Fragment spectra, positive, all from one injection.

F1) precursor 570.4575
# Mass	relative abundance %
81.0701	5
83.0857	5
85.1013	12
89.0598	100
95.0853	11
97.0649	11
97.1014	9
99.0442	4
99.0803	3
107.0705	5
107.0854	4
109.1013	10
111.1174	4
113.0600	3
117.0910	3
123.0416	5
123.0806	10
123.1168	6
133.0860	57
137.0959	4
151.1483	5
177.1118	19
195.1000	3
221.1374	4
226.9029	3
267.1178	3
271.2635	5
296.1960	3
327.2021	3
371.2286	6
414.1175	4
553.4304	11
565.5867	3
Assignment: C29H64NO9+; most likely C29H60O9 as [M+NH4]+. No structure assigned. Likely class: Organooxygen compounds. Estimated probability 0.94. It comes off at 11.1 min.
Assigned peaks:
553.4304: C29H61O9+
371.2286: C16H35O9+
271.2635: C17H35O2+
177.1118: C8H17O4+
151.1483: C11H19+
133.0860: C6H13O3+
123.1168: C9H15+
109.1013: C8H13+
107.0705: C4H11O3+
97.1014: C7H13+
97.0649: C6H9O+
95.0853: C7H11+
89.0598: C4H9O2+
85.1013: C6H13+
83.0857: C6H11+
81.0701: C6H9+
Chance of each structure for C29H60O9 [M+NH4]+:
CCCCCCCCCCCCCOCCOCCOCCOCCOCCOCCOCCOCCO 0.30
CC(C)CCCCCCCCCCOCCOCCOCCOCCOCCOCCOCCOCCO 0.07
not listed 0.63

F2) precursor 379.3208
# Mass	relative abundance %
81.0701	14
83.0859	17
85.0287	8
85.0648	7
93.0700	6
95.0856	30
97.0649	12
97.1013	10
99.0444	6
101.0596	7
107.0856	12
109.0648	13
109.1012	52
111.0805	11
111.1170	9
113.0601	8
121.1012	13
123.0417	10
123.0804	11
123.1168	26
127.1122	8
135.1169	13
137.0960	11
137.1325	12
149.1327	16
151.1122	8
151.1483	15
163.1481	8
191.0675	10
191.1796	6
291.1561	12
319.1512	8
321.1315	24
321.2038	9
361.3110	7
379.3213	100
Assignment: Best ion formula, uncertain: C24H43O3+. Estimated probability 0.82. It comes off at 11.1 min.
Assigned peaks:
379.3213: precursor
361.3110: C24H41O2+
191.1796: C14H23+
163.1481: C12H19+
151.1483: C11H19+
151.1122: C10H15O+
149.1327: C11H17+
137.1325: C10H17+
137.0960: C9H13O+
135.1169: C10H15+
127.1122: C8H15O+
123.1168: C9H15+
121.1012: C9H13+
113.0601: C6H9O2+
111.1170: C8H15+
111.0805: C7H11O+
109.1012: C8H13+
109.0648: C7H9O+
107.0856: C8H11+
101.0596: C5H9O2+
99.0444: C5H7O2+
97.1013: C7H13+
97.0649: C6H9O+
95.0856: C7H11+
93.0700: C7H9+
85.0648: C5H9O+
85.0287: C4H5O2+
83.0859: C6H11+
81.0701: C6H9+

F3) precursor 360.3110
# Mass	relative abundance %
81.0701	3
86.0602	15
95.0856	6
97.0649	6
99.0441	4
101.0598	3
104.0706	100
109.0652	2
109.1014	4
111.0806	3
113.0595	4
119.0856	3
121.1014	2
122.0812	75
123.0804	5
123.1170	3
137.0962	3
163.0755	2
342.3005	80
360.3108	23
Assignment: C20H42NO4+; most likely C20H41NO4 as [M+H]+. No structure assigned. Likely class: Fatty Acyls. Estimated probability 0.97. It comes off at 10.9 min.
Assigned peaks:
360.3108: precursor
342.3005: C20H40NO3+
122.0812: C4H12NO3+
113.0595: C6H9O2+
109.1014: C8H13+
104.0706: C4H10NO2+
97.0649: C6H9O+
95.0856: C7H11+
86.0602: C4H8NO+
Chance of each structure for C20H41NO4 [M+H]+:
[2-amino-3-hydroxy-2-(hydroxymethyl)propyl] hexadecanoate, CCCCCCCCCCCCCCCC(=O)OCC(N)(CO)CO 0.43
[bis(2-hydroxyethyl)amino] hexadecanoate, CCCCCCCCCCCCCCCC(=O)ON(CCO)CCO 0.27
not listed 0.30

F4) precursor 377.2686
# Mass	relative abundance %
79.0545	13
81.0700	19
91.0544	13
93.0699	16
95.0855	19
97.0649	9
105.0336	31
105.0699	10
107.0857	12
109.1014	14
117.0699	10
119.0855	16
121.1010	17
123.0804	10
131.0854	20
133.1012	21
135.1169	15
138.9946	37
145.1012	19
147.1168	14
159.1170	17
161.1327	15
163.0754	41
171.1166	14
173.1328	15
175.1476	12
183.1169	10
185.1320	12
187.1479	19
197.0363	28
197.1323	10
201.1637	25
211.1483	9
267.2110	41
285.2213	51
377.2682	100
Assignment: The ion is C23H37O4+. Estimated probability 0.99. It comes off at 10.7 min.
Assigned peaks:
377.2682: precursor
285.2213: C20H29O+
267.2110: C20H27+
201.1637: C15H21+
197.1323: C15H17+
187.1479: C14H19+
185.1320: C14H17+
183.1169: C14H15+
175.1476: C13H19+
173.1328: C13H17+
171.1166: C13H15+
163.0754: C10H11O2+
161.1327: C12H17+
159.1170: C12H15+
147.1168: C11H15+
145.1012: C11H13+
135.1169: C10H15+
133.1012: C10H13+
131.0854: C10H11+
121.1010: C9H13+
119.0855: C9H11+
117.0699: C9H9+
109.1014: C8H13+
107.0857: C8H11+
105.0699: C8H9+
105.0336: C7H5O+
97.0649: C6H9O+
95.0855: C7H11+
93.0699: C7H9+
91.0544: C7H7+
81.0700: C6H9+
79.0545: C6H7+

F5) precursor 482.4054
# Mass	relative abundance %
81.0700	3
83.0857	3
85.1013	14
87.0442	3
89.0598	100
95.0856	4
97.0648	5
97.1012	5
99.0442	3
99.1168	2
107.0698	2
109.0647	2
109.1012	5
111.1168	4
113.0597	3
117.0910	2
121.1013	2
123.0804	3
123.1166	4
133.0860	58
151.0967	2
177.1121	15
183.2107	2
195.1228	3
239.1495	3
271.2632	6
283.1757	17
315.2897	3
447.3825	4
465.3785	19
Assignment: C25H56NO7+; most likely C25H52O7 as [M+NH4]+. No structure assigned. Likely class: Organooxygen compounds. Estimated probability 0.97. It comes off at 11.1 min.
Assigned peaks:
465.3785: C25H53O7+
283.1757: C12H27O7+
111.1168: C8H15+
109.1012: C8H13+
97.1012: C7H13+
97.0648: C6H9O+
85.1013: C6H13+
Chance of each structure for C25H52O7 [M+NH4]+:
CCCCCCCCCCCCCOCCOCCOCCOCCOCCOCCO 0.30
CC(C)CCCCCCCCCCOCCOCCOCCOCCOCCOCCO 0.09
not listed 0.61

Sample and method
Study organism: Coral
Acquired on: Q Exactive
Dataset: Coral Organelles
Keywords: Coral, non-targted metabolomics
